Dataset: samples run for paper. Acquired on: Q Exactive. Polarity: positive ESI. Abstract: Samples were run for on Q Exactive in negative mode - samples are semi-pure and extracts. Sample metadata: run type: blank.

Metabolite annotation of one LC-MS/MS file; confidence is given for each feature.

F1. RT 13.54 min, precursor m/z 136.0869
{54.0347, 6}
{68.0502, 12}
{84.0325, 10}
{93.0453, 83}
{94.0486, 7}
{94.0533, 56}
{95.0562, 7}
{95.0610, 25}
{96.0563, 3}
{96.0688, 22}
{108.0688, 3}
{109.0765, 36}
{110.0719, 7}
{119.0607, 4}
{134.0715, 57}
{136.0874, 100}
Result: Composition C7H10N3+; not identified further.

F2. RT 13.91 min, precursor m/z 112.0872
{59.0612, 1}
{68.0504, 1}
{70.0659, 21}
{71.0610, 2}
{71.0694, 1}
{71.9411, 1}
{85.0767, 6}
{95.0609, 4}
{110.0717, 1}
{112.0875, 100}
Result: Main product ions: 95.0609 C5H7N2+, 85.0767 C4H9N2+, 71.0610 C3H7N2+, 70.0659 C4H8N+, 68.0504 C4H6N+, 59.0612 C2H7N2+. Likely formula C5H9N3 ([M+H]+, ion C5H10N3+).
Chance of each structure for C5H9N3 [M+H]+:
- 3-methyl-4,5-dihydropyrimidin-6-imine, CN1C=NC(=N)CC1, p=0.11
- 2-methyl-6,7-dihydro-3H-1,3,5-triazepine, CC1=NCCN=CN1, p=0.04
- 1-methyl-6,7-dihydro-1,3,5-triazepine, CN1C=NC=NCC1, p=0.04
- not listed, p=0.81

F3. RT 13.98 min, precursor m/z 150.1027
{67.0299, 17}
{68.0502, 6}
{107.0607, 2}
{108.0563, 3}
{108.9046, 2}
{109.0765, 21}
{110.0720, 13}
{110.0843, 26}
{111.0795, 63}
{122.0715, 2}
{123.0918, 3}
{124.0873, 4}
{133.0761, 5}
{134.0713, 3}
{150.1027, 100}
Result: Composition C8H12N3+; not identified further.

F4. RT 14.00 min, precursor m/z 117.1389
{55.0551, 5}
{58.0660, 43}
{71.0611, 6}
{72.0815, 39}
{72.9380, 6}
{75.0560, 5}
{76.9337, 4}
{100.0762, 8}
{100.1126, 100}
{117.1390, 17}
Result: Likely formula C6H16N2 ([M+H]+, ion C6H17N2+).

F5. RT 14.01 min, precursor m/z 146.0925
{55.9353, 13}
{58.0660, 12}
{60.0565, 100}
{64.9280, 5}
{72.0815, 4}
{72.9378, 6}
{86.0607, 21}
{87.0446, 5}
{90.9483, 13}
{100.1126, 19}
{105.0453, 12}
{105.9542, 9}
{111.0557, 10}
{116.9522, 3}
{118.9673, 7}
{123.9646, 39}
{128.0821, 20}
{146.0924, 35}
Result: Likely formula C5H11N3O2 ([M+H]+, ion C5H12N3O2+).

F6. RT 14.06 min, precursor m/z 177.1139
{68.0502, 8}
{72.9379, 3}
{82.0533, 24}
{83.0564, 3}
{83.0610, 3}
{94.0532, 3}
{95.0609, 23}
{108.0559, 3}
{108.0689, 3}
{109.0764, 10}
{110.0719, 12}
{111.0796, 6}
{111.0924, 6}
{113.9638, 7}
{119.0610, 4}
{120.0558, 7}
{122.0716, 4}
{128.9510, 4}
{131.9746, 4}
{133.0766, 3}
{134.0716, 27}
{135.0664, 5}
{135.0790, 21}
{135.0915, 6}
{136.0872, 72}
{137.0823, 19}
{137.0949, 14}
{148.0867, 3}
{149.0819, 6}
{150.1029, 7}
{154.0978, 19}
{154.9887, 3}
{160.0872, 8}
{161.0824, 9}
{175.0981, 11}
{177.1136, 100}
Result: Composition C9H13N4+; not identified further.
